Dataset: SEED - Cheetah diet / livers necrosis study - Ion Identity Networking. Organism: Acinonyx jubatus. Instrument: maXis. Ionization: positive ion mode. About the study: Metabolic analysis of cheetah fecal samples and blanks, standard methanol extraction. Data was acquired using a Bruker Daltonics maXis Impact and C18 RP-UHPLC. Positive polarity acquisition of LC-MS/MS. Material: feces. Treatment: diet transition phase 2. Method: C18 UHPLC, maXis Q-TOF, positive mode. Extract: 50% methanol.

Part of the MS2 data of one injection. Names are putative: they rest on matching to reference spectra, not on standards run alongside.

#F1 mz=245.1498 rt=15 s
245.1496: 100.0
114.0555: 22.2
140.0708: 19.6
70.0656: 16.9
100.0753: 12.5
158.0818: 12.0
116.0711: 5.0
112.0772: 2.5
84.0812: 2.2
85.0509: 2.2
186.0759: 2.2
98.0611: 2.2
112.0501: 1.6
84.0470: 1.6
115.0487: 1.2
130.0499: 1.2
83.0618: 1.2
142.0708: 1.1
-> Likely formula C11H21N2O4 ([M]+, ion C11H21N2O4+). Class: Carboxylic acids and derivatives. Estimated probability 0.92.
Peak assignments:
70.0656 C4H8N+
84.0812 C5H10N+
98.0611 C5H8NO+
100.0753 C5H10NO+
114.0555 C5H8NO2+
116.0711 C5H10NO2+
130.0499 C5H8NO3+
140.0708 C7H10NO2+
158.0818 C7H12NO3+ (loss of C4H9NO)
186.0759 C8H12NO4+ (loss of C3H9N)
245.1496 C11H21N2O4+ precursor
Candidates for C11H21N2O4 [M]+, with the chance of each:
C[N+](C)(C)C(CO)C(=O)N1CCCC1C(=O)O (in silico) 18%
something else 82%

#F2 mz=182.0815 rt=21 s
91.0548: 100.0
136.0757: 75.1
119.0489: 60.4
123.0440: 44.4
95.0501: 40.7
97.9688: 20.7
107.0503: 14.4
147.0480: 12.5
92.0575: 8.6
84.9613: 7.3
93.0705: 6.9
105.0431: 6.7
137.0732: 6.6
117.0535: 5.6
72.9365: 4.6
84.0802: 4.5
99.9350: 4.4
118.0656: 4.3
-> Level 2: Tyrosine | C9H11NO3 | [M+H]+ | NC(Cc1ccc(O)cc1)C(=O)O The isomer 3-Hydroxyphenylalanine (NC(Cc1cccc(O)c1)C(=O)O) fits about as well. Belongs to Organic acids and derivatives / Carboxylic acids and derivatives.
Peak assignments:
91.0548 C7H7+ (loss of C2H5NO3)
95.0501 C6H7O+ (loss of C3H5NO2)
118.0656 C8H8N+ (loss of CH2O2 + H2O)
119.0489 C8H7O+ (loss of CH5NO2)
123.0440 C7H7O2+ (loss of C2H5NO)
136.0757 C8H10NO+ (loss of CH2O2)

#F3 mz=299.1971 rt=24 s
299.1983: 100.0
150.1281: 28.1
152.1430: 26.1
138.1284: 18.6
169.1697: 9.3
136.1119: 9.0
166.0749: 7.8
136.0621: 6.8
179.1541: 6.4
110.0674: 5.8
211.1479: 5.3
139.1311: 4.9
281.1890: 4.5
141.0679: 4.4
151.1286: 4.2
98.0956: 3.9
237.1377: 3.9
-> Likely formula C15H26N2O4 ([M+H]+, ion C15H27N2O4+). Class: Quinolizidines. Estimated probability 0.94.
Peak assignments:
98.0956 C6H12N+
136.1119 C9H14N+
138.1284 C9H16N+
150.1281 C10H16N+
152.1430 C10H18N+
166.0749 C8H10N2O2+•
169.1697 C10H21N2+
179.1541 C11H19N2+
299.1983 C15H27N2O4+ precursor
Candidates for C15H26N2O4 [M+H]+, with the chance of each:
O=C(O)CCC(O)C(=O)NCC1CCCN2CCCCC12 (in silico) 16%
O=C(CC(O)CO)C(=O)NCC1CCCN2CCCCC12 (in silico) 3%
something else 81%

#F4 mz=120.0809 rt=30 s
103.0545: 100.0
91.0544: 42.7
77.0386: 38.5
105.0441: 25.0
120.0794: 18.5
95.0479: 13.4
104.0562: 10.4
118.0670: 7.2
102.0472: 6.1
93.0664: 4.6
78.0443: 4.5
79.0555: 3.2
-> Ion formula C8H10N+; adduct and structure open. Estimated probability 1.00.
Peak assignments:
77.0386 C6H5+ (loss of C2H5N)
91.0544 C7H7+ (loss of CH3N)
103.0545 C8H7+ (loss of NH3)

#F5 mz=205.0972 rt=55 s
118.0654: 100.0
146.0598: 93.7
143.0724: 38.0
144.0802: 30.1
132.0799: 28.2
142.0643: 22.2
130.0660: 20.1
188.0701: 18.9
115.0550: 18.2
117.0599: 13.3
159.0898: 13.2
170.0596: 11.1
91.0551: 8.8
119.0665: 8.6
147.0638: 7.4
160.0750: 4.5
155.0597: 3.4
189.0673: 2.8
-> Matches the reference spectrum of Tryptophan. Formula C11H12N2O2, ion [M+H]+, structure NC(Cc1c[nH]c2ccccc12)C(=O)O. A positional isomer or stereoisomer could give the same spectrum. Belongs to Indoles and derivatives.
Peak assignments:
91.0551 C7H7+
115.0550 C9H7+ (loss of C2H6N2O2)
118.0654 C8H8N+ (*c1c[nH]c2ccccc12)
130.0660 C9H8N+ indolylmethyl (quinolinium)
143.0724 C10H9N+•
144.0802 C10H10N+ (loss of CH3NO2)
146.0598 C9H8NO+ (loss of C2H5NO)
170.0596 C11H8NO+ (loss of H2O + NH3)
188.0701 C11H10NO2+ (loss of NH3)

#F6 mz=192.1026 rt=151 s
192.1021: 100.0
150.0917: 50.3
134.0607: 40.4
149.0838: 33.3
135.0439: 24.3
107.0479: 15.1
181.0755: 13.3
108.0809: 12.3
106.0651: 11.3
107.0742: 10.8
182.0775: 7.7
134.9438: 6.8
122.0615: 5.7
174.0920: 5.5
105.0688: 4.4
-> Ion formula C11H14NO2+; adduct and structure open. Class: Pyridines and derivatives. Estimated probability 1.00.
Peak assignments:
106.0651 C7H8N+ (loss of C4H6O2)
108.0809 C7H10N+ (loss of C4H4O2)
134.0607 C8H8NO+ (loss of C3H6O)
135.0439 C8H7O2+ (loss of C3H7N)
149.0838 C9H11NO+•
150.0917 C9H12NO+ (loss of C2H2O)
174.0920 C11H12NO+ (loss of H2O)
192.1021 C11H14NO2+ precursor

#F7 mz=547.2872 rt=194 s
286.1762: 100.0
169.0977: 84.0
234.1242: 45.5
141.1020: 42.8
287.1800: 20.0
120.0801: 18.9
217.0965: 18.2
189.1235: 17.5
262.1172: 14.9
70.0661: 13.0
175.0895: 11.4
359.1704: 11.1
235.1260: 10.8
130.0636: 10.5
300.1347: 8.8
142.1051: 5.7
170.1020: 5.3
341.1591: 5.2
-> Likely formula C26H38N6O7 ([M+H]+, ion C26H39N6O7+). Class: Polypeptides. Estimated probability 0.99.
Peak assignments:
70.0661 C4H8N+
120.0801 C8H10N+
141.1020 C7H13N2O+
169.0977 C8H13N2O2+
189.1235 C8H17N2O3+
234.1242 C12H16N3O2+
286.1762 C13H24N3O4+
300.1347 C16H18N3O3+
341.1591 C17H25O7+
359.1704 C15H25N3O7+•
Candidates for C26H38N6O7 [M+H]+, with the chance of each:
CC(NC(=O)C1CCCN1C(=O)C(Cc1ccccc1)NC(=O)C(N)CC(N)=O)C(=O)NC(C(=O)O)C(C)C (in silico) 23%
something else 77%

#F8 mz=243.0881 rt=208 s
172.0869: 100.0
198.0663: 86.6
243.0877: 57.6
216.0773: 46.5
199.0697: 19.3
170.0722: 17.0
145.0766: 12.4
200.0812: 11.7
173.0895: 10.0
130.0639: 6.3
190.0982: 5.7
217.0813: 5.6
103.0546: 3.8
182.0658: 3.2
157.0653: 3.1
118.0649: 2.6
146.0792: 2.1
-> [M+H]+ of lumichrome (C12H10N4O2); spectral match. Cc1cc2nc3nc(O)nc(O)c3nc2cc1C A positional isomer or stereoisomer could give the same spectrum. (Organoheterocyclic compounds > Pteridines and derivatives).
Peak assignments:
103.0546 C8H7+
118.0649 C8H8N+
145.0766 C9H9N2+ (loss of C3H2N2O2)
170.0722 C10H8N3+ (loss of C2H3NO2)
172.0869 C10H10N3+ (loss of C2HNO2)
198.0663 C11H8N3O+ (loss of CH3NO)
200.0812 C11H10N3O+ (loss of HNCO)
216.0773 C11H10N3O2+ (loss of HCN)
243.0877 C12H11N4O2+ precursor

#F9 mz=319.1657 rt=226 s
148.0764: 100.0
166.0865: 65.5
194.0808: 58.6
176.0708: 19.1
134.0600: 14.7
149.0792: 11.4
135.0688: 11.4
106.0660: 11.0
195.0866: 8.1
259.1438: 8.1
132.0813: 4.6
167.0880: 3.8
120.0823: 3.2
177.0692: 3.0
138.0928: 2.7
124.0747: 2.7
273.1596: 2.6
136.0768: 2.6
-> Likely formula C17H22N2O4 ([M+H]+, ion C17H23N2O4+). Estimated probability 0.88.
Peak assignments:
106.0660 C7H8N+
132.0813 C9H10N+
134.0600 C8H8NO+
135.0688 C8H9NO+•
148.0764 C9H10NO+
166.0865 C9H12NO2+
176.0708 C10H10NO2+
194.0808 C10H12NO3+
259.1438 C15H19N2O2+ (loss of C2H4O2)

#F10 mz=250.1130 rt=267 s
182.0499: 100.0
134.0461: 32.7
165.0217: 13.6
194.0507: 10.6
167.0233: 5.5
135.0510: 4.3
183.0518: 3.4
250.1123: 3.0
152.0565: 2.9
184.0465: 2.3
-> Likely formula C11H15N5S ([M+H]+, ion C11H16N5S+). Class: Imidazopyrimidines. Estimated probability 0.98.
Peak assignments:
134.0461 C5H4N5+
182.0499 C6H8N5S+ (loss of C5H8)
194.0507 C7H8N5S+ (loss of C4H8)
250.1123 C11H16N5S+ precursor
Candidates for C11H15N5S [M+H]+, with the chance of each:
N-(3-methylbut-2-enyl)-2-methylsulfanyl-7H-purin-6-amine, CSc1nc(NCC=C(C)C)c2[nH]cnc2n1 34%
something else 66%

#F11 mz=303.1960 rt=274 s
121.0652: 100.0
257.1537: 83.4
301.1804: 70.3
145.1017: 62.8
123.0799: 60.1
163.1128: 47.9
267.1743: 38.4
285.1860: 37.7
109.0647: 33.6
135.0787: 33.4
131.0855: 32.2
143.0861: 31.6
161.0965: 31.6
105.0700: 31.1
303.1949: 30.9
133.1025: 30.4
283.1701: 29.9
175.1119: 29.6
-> Likely formula C19H26O3 ([M+H]+, ion C19H27O3+). Class: Steroids and steroid derivatives. Estimated probability 0.93.
Peak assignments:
105.0700 C8H9+
109.0647 C7H9O+
121.0652 C8H9O+
123.0799 C8H11O+
131.0855 C10H11+
143.0861 C11H11+
145.1017 C11H13+
161.0965 C11H13O+
163.1128 C11H15O+
175.1119 C12H15O+
257.1537 C17H21O2+ (loss of C2H6O)
267.1743 C19H23O+ (loss of 2 H2O)
285.1860 C19H25O2+ (loss of H2O)
303.1949 C19H27O3+ precursor
Candidates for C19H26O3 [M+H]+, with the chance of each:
4-Androsten-11beta-ol-3,17-dione, CC12CC(O)C3C(CCC4=CC(=O)CCC43C)C1CCC2=O 38%
CC12CC(=O)CC1C1CCC3=CC(=O)CCC3(C)C1C(O)C2 7%
CC12CCC3C4(C)CCC(=O)C=C4CCC3(O)C1CCC2=O 6%
CC1CC(=O)C2C(CCC3=CC(=O)CCC32C)C1CCC=O 6%
something else 43%

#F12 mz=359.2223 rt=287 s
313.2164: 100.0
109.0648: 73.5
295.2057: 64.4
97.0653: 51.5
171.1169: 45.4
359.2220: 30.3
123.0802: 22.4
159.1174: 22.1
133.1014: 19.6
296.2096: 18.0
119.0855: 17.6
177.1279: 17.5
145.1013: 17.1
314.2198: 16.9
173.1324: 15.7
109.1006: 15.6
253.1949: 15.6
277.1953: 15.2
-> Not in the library, but it fragments like 17alpha-hydroxyprogesterone (CC(=O)C1(O)CCC2C3CC=C4CC(=O)CCC4(C)C3CCC21C) offset by +27.9949 = +CO. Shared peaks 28, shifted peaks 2. Formula C22H30O4, [M+H]+. The formula is firmer than the structure.
Peak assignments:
97.0653 C6H9O+
109.0648 C7H9O+
119.0855 C9H11+
123.0802 C8H11O+
133.1014 C10H13+
145.1013 C11H13+
159.1174 C12H15+
171.1169 C13H15+
173.1324 C13H17+
177.1279 C12H17O+
253.1949 C19H25+
277.1953 C21H25+ (loss of CH6O4)
295.2057 C21H27O+ (loss of CH2O2 + H2O)
313.2164 C21H29O2+ (loss of CH2O2)
359.2220 C22H31O4+ precursor

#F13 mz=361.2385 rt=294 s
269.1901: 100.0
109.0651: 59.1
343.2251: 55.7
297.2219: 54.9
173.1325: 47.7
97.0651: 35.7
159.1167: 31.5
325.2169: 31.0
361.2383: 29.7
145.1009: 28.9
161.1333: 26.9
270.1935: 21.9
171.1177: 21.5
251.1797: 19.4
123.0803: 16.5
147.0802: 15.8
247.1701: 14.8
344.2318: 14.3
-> Likely formula C22H32O4 ([M+H]+, ion C22H33O4+). Estimated probability 0.91.
Peak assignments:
97.0651 C6H9O+
109.0651 C7H9O+
123.0803 C8H11O+
145.1009 C11H13+
147.0802 C10H11O+
159.1167 C12H15+
161.1333 C12H17+
171.1177 C13H15+
173.1325 C13H17+
247.1701 C16H23O2+
251.1797 C19H23+
269.1901 C19H25O+ (loss of C3H8O3)
297.2219 C21H29O+ (loss of CH2O2 + H2O)
325.2169 C22H29O2+ (loss of 2 H2O)
361.2383 C22H33O4+ precursor
Candidates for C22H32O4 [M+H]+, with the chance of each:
9alpha-hydroxy-3-oxo-23,24-bisnorchol-4-en-22-oate, CC(C(=O)O)C1CCC2C3CCC4=CC(=O)CCC4(C)C3(O)CCC12C 10%
CC1CC2C3CCC4=CC(=O)CCC4(C)C3CCC2(C)C1C(O)C(=O)O 5%
CC(C(=O)O)C1CCC2C3CCC4=CC(=O)CCC4(C)C3CC(O)C12C (in silico) 5%
CC(C(=O)O)C1(O)CCC2C3CCC4=CC(=O)CCC4(C)C3CCC21C 4%
something else 76%

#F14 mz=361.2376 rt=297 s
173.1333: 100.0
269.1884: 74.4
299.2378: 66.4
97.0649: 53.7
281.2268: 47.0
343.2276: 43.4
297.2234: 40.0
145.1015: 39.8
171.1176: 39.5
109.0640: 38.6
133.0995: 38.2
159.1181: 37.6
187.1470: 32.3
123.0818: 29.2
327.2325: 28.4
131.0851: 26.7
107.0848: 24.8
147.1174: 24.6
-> Likely formula C22H32O4 ([M+H]+, ion C22H33O4+). Estimated probability 0.91.
Peak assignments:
97.0649 C6H9O+
107.0848 C8H11+
109.0640 C7H9O+
131.0851 C10H11+
145.1015 C11H13+
147.1174 C11H15+
171.1176 C13H15+
173.1333 C13H17+
281.2268 C21H29+ (loss of CH4O4)
299.2378 C21H31O+ (loss of CH2O3)
343.2276 C22H31O3+ (loss of H2O)
Candidates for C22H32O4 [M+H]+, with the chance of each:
9alpha-hydroxy-3-oxo-23,24-bisnorchol-4-en-22-oate, CC(C(=O)O)C1CCC2C3CCC4=CC(=O)CCC4(C)C3(O)CCC12C 10%
CC1CC2C3CCC4=CC(=O)CCC4(C)C3CCC2(C)C1C(O)C(=O)O 5%
CC(C(=O)O)C1CCC2C3CCC4=CC(=O)CCC4(C)C3CC(O)C12C (in silico) 5%
CC(C(=O)O)C1(O)CCC2C3CCC4=CC(=O)CCC4(C)C3CCC21C 4%
something else 76%

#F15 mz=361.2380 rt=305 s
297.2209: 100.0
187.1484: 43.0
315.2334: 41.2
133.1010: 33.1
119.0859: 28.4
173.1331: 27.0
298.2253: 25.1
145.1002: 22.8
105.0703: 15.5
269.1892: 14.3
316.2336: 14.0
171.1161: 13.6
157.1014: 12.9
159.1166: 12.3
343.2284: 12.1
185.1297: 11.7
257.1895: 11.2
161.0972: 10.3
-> Likely formula C22H32O4 ([M+H]+, ion C22H33O4+). Estimated probability 0.82.
Peak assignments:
105.0703 C8H9+
119.0859 C9H11+
133.1010 C10H13+
157.1014 C12H13+
159.1166 C12H15+
161.0972 C11H13O+
171.1161 C13H15+
173.1331 C13H17+
187.1484 C14H19+
257.1895 C18H25O+
297.2209 C21H29O+ (loss of CH2O2 + H2O)
315.2334 C21H31O2+ (loss of CH2O2)
343.2284 C22H31O3+ (loss of H2O)

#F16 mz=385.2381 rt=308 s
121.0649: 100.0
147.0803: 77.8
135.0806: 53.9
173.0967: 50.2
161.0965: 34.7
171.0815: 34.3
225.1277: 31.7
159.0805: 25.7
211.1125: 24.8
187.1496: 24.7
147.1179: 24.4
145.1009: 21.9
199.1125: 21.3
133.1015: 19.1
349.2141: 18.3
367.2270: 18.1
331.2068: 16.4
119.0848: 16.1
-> Ion formula C24H33O4+; adduct and structure open. Class: Steroids and steroid derivatives. Estimated probability 1.00.
Peak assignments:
119.0848 C9H11+
121.0649 C8H9O+
133.1015 C10H13+
135.0806 C9H11O+
145.1009 C11H13+
147.0803 C10H11O+
147.1179 C11H15+
159.0805 C11H11O+
161.0965 C11H13O+
171.0815 C12H11O+
173.0967 C12H13O+
199.1125 C14H15O+
211.1125 C15H15O+
225.1277 C16H17O+
331.2068 C24H27O+ (loss of 3 H2O)
367.2270 C24H31O3+ (loss of H2O)

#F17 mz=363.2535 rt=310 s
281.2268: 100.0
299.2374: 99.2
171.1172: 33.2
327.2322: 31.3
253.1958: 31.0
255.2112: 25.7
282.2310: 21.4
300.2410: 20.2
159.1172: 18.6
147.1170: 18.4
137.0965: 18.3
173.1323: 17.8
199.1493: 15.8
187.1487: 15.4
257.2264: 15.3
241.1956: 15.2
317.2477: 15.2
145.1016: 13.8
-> Ion formula C22H35O4+; adduct and structure open. Class: Steroids and steroid derivatives. Estimated probability 0.99.
Peak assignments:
137.0965 C9H13O+
145.1016 C11H13+
147.1170 C11H15+
159.1172 C12H15+
171.1172 C13H15+
173.1323 C13H17+
187.1487 C14H19+
199.1493 C15H19+
241.1956 C18H25+
253.1958 C19H25+
255.2112 C19H27+
257.2264 C19H29+
281.2268 C21H29+ (loss of CH6O4)
299.2374 C21H31O+ (loss of CH2O2 + H2O)
317.2477 C21H33O2+ (loss of CH2O2)
327.2322 C22H31O2+ (loss of 2 H2O)

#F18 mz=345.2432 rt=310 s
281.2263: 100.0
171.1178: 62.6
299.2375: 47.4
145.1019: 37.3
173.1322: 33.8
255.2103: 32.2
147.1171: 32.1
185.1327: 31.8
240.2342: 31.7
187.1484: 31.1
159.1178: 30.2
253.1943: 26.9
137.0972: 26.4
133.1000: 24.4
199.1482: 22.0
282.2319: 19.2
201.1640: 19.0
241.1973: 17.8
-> Ion formula C22H33O3+; adduct and structure open. Estimated probability 0.99.
Peak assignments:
137.0972 C9H13O+
145.1019 C11H13+
147.1171 C11H15+
159.1178 C12H15+
171.1178 C13H15+
173.1322 C13H17+
185.1327 C14H17+
187.1484 C14H19+
199.1482 C15H19+
201.1640 C15H21+
255.2103 C19H27+ (loss of C3H6O3)
281.2263 C21H29+ (loss of CH2O2 + H2O)
299.2375 C21H31O+ (loss of CH2O2)

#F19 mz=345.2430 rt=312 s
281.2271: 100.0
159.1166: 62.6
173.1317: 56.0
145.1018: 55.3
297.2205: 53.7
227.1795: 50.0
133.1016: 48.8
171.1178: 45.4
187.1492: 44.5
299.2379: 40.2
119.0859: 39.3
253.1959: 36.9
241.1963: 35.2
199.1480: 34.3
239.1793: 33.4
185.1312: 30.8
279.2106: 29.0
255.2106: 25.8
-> Ion formula C22H33O3+; adduct and structure open. Estimated probability 0.99.
Peak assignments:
119.0859 C9H11+
133.1016 C10H13+
145.1018 C11H13+
159.1166 C12H15+
171.1178 C13H15+
187.1492 C14H19+
199.1480 C15H19+
227.1795 C17H23+
239.1793 C18H23+
241.1963 C18H25+
253.1959 C19H25+ (loss of C3H8O3)
255.2106 C19H27+ (loss of C3H6O3)
279.2106 C21H27+ (loss of CH6O3)
281.2271 C21H29+ (loss of CH2O2 + H2O)
299.2379 C21H31O+ (loss of CH2O2)

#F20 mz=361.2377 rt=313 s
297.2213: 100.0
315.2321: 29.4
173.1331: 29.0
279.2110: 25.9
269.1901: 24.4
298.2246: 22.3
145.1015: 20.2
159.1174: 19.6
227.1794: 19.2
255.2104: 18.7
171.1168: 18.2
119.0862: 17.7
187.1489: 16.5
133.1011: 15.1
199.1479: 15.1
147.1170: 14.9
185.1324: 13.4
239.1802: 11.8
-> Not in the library, but it fragments like 7beta,18-Dihydroxykaurenolide (C=C1CC23CC1CCC2C1(C)CCCC2(CO)C(=O)OC(C21)C3O) offset by +28.0313 = +C2H4. (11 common, 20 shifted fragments) Formula C22H32O4, [M+H]+. The formula is firmer than the structure.
Peak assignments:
119.0862 C9H11+
133.1011 C10H13+
145.1015 C11H13+
147.1170 C11H15+
159.1174 C12H15+
171.1168 C13H15+
173.1331 C13H17+
185.1324 C14H17+
187.1489 C14H19+
199.1479 C15H19+
227.1794 C17H23+
239.1802 C18H23+
255.2104 C19H27+
269.1901 C19H25O+ (loss of C3H8O3)
279.2110 C21H27+ (loss of CH6O4)
297.2213 C21H29O+ (loss of CH2O2 + H2O)
315.2321 C21H31O2+ (loss of CH2O2)

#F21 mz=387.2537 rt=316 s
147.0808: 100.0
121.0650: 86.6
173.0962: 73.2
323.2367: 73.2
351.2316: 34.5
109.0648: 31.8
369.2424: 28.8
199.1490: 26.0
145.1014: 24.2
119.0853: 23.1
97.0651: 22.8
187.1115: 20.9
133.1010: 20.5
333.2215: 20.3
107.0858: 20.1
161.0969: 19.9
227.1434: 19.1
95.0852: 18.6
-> Ion formula C24H35O4+; adduct and structure open. Class: Steroids and steroid derivatives. Estimated probability 1.00.
Peak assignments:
95.0852 C7H11+
97.0651 C6H9O+
107.0858 C8H11+
109.0648 C7H9O+
119.0853 C9H11+
121.0650 C8H9O+
133.1010 C10H13+
145.1014 C11H13+
147.0808 C10H11O+
161.0969 C11H13O+
173.0962 C12H13O+
187.1115 C13H15O+
199.1490 C15H19+
227.1434 C16H19O+
323.2367 C23H31O+ (loss of CH2O2 + H2O)
333.2215 C24H29O+ (loss of 3 H2O)
351.2316 C24H31O2+ (loss of 2 H2O)
369.2424 C24H33O3+ (loss of H2O)

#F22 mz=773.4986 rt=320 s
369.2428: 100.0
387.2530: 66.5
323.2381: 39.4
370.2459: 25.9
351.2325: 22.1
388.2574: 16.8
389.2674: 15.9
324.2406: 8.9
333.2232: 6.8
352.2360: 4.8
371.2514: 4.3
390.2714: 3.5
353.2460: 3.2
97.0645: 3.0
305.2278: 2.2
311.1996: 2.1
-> Ion formula C48H69O8+; adduct and structure open. Class: Steroids and steroid derivatives. Estimated probability 0.93.
Peak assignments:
323.2381 C23H31O+
351.2325 C24H31O2+
369.2428 C24H33O3+
387.2530 C24H35O4+

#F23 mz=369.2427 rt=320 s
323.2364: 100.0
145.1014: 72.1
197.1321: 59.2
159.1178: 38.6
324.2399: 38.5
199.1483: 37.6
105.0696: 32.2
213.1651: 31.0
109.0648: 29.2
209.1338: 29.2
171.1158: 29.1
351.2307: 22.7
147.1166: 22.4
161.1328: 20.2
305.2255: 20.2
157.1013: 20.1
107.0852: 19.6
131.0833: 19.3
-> Ion formula C24H33O3+; adduct and structure open. Class: Steroids and steroid derivatives. Estimated probability 1.00.
Peak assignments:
105.0696 C8H9+
107.0852 C8H11+
109.0648 C7H9O+
145.1014 C11H13+
147.1166 C11H15+
157.1013 C12H13+
159.1178 C12H15+
161.1328 C12H17+
197.1321 C15H17+
199.1483 C15H19+
213.1651 C16H21+
323.2364 C23H31O+ (loss of CH2O2)
Candidates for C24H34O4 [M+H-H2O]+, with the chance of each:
3,12-Dioxochol-4-en-24-oic Acid, CC(CCC(=O)O)C1CCC2C3CCC4=CC(=O)CCC4(C)C3CC(=O)C12C 17%
something else 83%

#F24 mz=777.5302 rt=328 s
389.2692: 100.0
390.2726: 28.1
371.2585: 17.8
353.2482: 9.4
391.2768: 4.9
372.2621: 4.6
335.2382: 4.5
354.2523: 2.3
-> Best ion formula, uncertain: C48H73O8+. Class: Steroids and steroid derivatives. Estimated probability 0.89.
Peak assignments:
335.2382 C24H31O+
353.2482 C24H33O2+
371.2585 C24H35O3+
389.2692 C24H37O4+

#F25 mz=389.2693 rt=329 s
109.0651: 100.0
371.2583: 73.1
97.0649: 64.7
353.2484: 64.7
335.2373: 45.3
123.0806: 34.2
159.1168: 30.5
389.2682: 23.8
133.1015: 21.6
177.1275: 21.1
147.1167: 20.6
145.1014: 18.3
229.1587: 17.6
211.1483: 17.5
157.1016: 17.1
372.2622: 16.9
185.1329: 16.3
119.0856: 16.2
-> Ion formula C24H37O4+; adduct and structure open. Class: Steroids and steroid derivatives. Estimated probability 1.00.
Peak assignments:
97.0649 C6H9O+
109.0651 C7H9O+
119.0856 C9H11+
123.0806 C8H11O+
133.1015 C10H13+
145.1014 C11H13+
147.1167 C11H15+
157.1016 C12H13+
159.1168 C12H15+
177.1275 C12H17O+
185.1329 C14H17+
211.1483 C16H19+
229.1587 C16H21O+
335.2373 C24H31O+ (loss of 3 H2O)
353.2484 C24H33O2+ (loss of 2 H2O)
371.2583 C24H35O3+ (loss of H2O)
389.2682 C24H37O4+ precursor

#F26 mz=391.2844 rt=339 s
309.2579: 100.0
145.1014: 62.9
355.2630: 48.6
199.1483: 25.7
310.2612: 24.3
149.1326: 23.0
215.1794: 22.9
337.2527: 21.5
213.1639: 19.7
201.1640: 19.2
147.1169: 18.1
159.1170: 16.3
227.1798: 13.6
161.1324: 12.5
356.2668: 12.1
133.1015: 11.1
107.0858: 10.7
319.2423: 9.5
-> Neutral formula C24H38O4 ([M+H]+); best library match 12-Ketolithocholic acid, SMILES CC(CCC(=O)O)C1CCC2C3CCC4CC(O)CCC4(C)C3CC(=O)C12C. Class: Lipids and lipid-like molecules / Steroids and steroid derivatives.
Peak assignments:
107.0858 C8H11+
133.1015 C10H13+
145.1014 C11H13+
147.1169 C11H15+
149.1326 C11H17+
159.1170 C12H15+
161.1324 C12H17+
199.1483 C15H19+
201.1640 C15H21+
213.1639 C16H21+
215.1794 C16H23+
227.1798 C17H23+
309.2579 C23H33+ (loss of CH6O4)
319.2423 C24H31+ (loss of H8O4)
337.2527 C24H33O+ (loss of 3 H2O)
355.2630 C24H35O2+ (loss of 2 H2O)

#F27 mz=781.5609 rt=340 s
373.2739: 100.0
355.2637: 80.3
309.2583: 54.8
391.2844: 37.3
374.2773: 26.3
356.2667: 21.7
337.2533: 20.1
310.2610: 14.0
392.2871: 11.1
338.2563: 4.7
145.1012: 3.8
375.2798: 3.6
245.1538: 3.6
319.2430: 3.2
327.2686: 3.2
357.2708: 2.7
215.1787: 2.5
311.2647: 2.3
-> Ion formula C48H77O8+; adduct and structure open. Class: Steroids and steroid derivatives. Estimated probability 1.00.
Peak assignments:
309.2583 C23H33+
337.2533 C24H33O+
355.2637 C24H35O2+
373.2739 C24H37O3+
391.2844 C24H39O4+

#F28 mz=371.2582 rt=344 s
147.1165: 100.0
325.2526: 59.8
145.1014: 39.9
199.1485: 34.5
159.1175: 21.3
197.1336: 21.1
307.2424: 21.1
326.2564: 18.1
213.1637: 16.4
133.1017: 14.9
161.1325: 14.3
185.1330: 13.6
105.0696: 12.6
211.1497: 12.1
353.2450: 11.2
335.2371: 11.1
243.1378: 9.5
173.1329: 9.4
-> Ion formula C24H35O3+; adduct and structure open. Class: Steroids and steroid derivatives. Estimated probability 1.00.
Peak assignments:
105.0696 C8H9+
133.1017 C10H13+
145.1014 C11H13+
147.1165 C11H15+
159.1175 C12H15+
161.1325 C12H17+
173.1329 C13H17+
185.1330 C14H17+
197.1336 C15H17+
199.1485 C15H19+
213.1637 C16H21+
243.1378 C16H19O2+
307.2424 C23H31+ (loss of CH2O2 + H2O)
325.2526 C23H33O+ (loss of CH2O2)
335.2371 C24H31O+ (loss of 2 H2O)

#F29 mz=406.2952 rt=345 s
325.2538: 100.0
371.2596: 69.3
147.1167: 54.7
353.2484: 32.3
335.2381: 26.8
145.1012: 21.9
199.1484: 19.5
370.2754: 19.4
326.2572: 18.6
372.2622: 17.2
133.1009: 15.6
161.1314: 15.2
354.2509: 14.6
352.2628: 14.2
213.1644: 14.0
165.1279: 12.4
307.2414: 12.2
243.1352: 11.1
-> Likely formula C24H36O4 ([M+NH4]+, ion C24H40NO4+). Class: Steroids and steroid derivatives. Estimated probability 0.95.
Peak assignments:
133.1009 C10H13+
145.1012 C11H13+
147.1167 C11H15+
165.1279 C11H17O+
199.1484 C15H19+
213.1644 C16H21+
307.2414 C23H31+ (loss of CH9NO4)
325.2538 C23H33O+ (loss of CH7NO3)
335.2381 C24H31O+ (loss of H9NO3)
352.2628 C24H34NO+ (loss of 3 H2O)
353.2484 C24H33O2+ (loss of 2 H2O + NH3)
370.2754 C24H36NO2+ (loss of 2 H2O)
371.2596 C24H35O3+ (loss of H2O + NH3)
Candidates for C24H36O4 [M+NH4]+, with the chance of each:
3,12-Diketocholanic acid, CC(CCC(=O)O)C1CCC2C3CCC4CC(=O)CCC4(C)C3CC(=O)C12C 45%
3,7-Diketocholanic acid, CC(CCC(=O)O)C1CCC2C3C(=O)CC4CC(=O)CCC4(C)C3CCC12C 7%
something else 48%
